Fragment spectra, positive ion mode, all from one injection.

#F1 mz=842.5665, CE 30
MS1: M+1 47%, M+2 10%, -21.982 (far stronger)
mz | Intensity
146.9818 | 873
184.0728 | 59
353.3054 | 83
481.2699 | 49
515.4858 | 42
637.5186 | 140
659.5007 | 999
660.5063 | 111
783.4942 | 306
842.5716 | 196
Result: C47H82NNaO8P+; most likely C47H82NO8P as [M+Na]+. No structure assigned. RT 10.9 min.
Fragment ions: 146.9818: C2H5NaO4P+; 353.3054: C22H41O3+; 481.2699: C26H42O6P+; 637.5186: C42H69O4+; 783.4942: C44H73NaO8P+ (C3H9N lost); 842.5716: C47H82NNaO8P+ precursor

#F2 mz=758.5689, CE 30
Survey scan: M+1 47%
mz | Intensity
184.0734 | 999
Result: [M+H]+ of PC 34:2, C42H80NO8P. RT 10.9 min.
Fragment ions: 184.0734: C5H15NO4P+

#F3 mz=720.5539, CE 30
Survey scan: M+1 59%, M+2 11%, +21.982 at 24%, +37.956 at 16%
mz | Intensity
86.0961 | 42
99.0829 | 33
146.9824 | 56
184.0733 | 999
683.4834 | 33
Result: [M+H]+ of PC 31:0, C39H78NO8P. RT 10.9 min.
Fragment ions: 86.0961: C5H12N+; 184.0733: C5H15NO4P+

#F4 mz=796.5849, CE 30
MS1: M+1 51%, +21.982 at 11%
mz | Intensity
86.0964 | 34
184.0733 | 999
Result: Best ion formula, uncertain: C45H83NO8P+. RT 10.9 min.
Fragment ions: 184.0733: C5H15NO4P+

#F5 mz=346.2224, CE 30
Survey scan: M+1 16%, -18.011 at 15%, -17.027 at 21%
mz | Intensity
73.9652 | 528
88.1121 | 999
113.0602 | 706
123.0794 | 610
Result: The ion is C17H32NO6+. RT 10.9 min.
Fragment ions: 88.1121: C5H14N+; 113.0602: C6H9O2+; 123.0794: C8H11O+

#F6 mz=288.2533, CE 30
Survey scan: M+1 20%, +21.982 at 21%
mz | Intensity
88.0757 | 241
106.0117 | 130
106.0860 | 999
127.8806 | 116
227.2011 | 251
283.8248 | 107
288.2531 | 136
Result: [M+H]+ of C16H33NO3: Lauryl diethanolamide, CCCCCCCCCCCC(=O)N(CCO)CCO, or an isomer much like it. Class: Fatty Acyls. RT 10.9 min.
Fragment ions: 88.0757: C4H10NO+; 106.0860: C4H12NO2+ (C12H22O lost); 227.2011: C14H27O2+ (C2H7NO lost); 288.2531: C16H34NO3+ precursor
Ranked candidates for C16H33NO3 [M+H]+: Lauryl diethanolamide, CCCCCCCCCCCC(=O)N(CCO)CCO: 16%; not listed: 84%

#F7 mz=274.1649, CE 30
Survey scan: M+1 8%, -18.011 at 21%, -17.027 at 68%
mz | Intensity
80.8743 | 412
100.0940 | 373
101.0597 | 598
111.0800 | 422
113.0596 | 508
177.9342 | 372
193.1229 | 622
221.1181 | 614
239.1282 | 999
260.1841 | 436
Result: C13H24NO5+; most likely C13H20O5 as [M+NH4]+. No structure assigned. RT 10.9 min.
Fragment ions: 101.0597: C5H9O2+ (C8H15NO3 lost); 111.0800: C7H11O+ (C6H13NO4 lost); 113.0596: C6H9O2+ (C7H15NO3 lost); 193.1229: C12H17O2+ (CH7NO3 lost); 239.1282: C13H19O4+ (H2O + NH3 lost)

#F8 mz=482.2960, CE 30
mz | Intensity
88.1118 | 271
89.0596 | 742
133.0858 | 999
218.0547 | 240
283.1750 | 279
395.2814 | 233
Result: The ion is C22H44NO10+. RT 10.9 min.
Fragment ions: 88.1118: C5H14N+; 89.0596: C4H9O2+; 133.0858: C6H13O3+; 283.1750: C12H27O7+ (C10H17NO3 lost)

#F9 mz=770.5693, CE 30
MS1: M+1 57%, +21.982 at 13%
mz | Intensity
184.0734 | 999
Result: The ion is C43H81NO8P+. RT 10.9 min.
Fragment ions: 184.0734: C5H15NO4P+

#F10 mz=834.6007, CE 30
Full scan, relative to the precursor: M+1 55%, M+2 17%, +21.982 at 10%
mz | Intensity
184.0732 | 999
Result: [M+H]+ of PC 40:6, C48H84NO8P. RT 10.9 min.
Fragment ions: 184.0732: C5H15NO4P+

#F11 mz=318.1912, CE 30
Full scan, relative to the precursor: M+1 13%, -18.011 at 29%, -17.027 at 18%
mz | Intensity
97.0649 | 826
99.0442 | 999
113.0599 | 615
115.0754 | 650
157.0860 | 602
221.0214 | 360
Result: C15H28NO6+; most likely C15H24O6 as [M+NH4]+. No structure assigned. RT 10.9 min.
Fragment ions: 97.0649: C6H9O+; 99.0442: C5H7O2+; 113.0599: C6H9O2+; 115.0754: C6H11O2+; 157.0860: C8H13O3+ (C7H15NO3 lost)

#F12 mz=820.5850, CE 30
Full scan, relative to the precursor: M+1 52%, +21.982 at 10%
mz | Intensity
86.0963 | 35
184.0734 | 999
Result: C47H83NO8P+; most likely C47H82NO8P as [M+H]+. No structure assigned. Class: Glycerophospholipids. RT 11.0 min.
Fragment ions: 184.0734: C5H15NO4P+

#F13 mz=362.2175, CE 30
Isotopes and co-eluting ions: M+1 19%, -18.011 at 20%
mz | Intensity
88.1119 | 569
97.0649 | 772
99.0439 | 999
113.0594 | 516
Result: The ion is C17H32NO7+. RT 11.0 min.
Fragment ions: 97.0649: C6H9O+; 99.0439: C5H7O2+; 113.0594: C6H9O2+

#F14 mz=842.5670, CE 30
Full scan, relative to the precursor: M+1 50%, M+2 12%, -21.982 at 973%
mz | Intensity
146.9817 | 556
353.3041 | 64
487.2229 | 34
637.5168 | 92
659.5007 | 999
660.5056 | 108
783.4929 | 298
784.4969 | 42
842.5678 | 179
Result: C47H82NNaO8P+; most likely C47H82NO8P as [M+Na]+. No structure assigned. Class: Glycerophospholipids. RT 11.0 min.
Fragment ions: 146.9817: C2H5NaO4P+; 353.3041: C22H41O3+; 783.4929: C44H73NaO8P+ (C3H9N lost); 842.5678: C47H82NNaO8P+ precursor

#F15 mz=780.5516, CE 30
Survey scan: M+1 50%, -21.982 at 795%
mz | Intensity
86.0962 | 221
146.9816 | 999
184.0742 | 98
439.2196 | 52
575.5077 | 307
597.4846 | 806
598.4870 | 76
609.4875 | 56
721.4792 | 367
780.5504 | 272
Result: C42H80NNaO8P+; most likely C42H80NO8P as [M+Na]+. No structure assigned. RT 11.0 min.
Fragment ions: 86.0962: C5H12N+; 146.9816: C2H5NaO4P+; 609.4875: C40H65O4+ (C2H15NNaO4P lost); 780.5504: C42H80NNaO8P+ precursor

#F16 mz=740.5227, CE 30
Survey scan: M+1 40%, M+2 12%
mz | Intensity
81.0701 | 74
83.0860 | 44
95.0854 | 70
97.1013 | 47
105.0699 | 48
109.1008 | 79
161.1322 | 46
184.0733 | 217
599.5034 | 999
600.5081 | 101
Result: The ion is C41H75NO8P+. Class: Glycerophospholipids. RT 11.0 min.
Fragment ions: 81.0701: C6H9+; 83.0860: C6H11+; 95.0854: C7H11+; 97.1013: C7H13+; 105.0699: C8H9+; 109.1008: C8H13+; 161.1322: C12H17+; 184.0733: C5H15NO4P+; 599.5034: C39H67O4+ (C2H8NO4P lost)

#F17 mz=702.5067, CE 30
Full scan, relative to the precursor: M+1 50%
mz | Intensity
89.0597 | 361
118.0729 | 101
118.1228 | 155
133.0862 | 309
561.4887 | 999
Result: phosphatidylethanolamine; PE 33:2; C38H72NO8P; [M+H]+. Sum composition; the individual chains are not resolved. RT 11.0 min.
Fragment ions: 118.1228: C6H16NO+

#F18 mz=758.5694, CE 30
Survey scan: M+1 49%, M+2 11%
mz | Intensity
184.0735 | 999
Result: [M+H]+ of PC 34:2, C42H80NO8P. RT 11.0 min.
Fragment ions: 184.0735: C5H15NO4P+

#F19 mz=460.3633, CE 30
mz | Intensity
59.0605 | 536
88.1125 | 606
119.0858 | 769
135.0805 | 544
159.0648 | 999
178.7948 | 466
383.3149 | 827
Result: The ion is C25H50NO6+. RT 11.0 min.
Fragment ions: 119.0858: C9H11+; 135.0805: C9H11O+; 159.0648: C7H11O4+; 383.3149: C23H43O4+ (C2H7NO2 lost)

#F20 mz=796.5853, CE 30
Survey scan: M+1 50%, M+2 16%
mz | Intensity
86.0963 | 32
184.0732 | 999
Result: Best ion formula, uncertain: C45H83NO8P+. RT 11.0 min.
Fragment ions: 184.0732: C5H15NO4P+

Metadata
Organism: Caenorhabditis elegans
Mass spectrometer: Thermo Orbitrap ID-X Tribrid
Sample: medium: NGM plates with OP50, 51 mM NaCl; time: day 1 adult; material: whole worms (day 1 adults); genotype: osm-8(dr170) mutant; method: positive mode lipidomics, C18; sample source: C.Elegans tissue
Dataset: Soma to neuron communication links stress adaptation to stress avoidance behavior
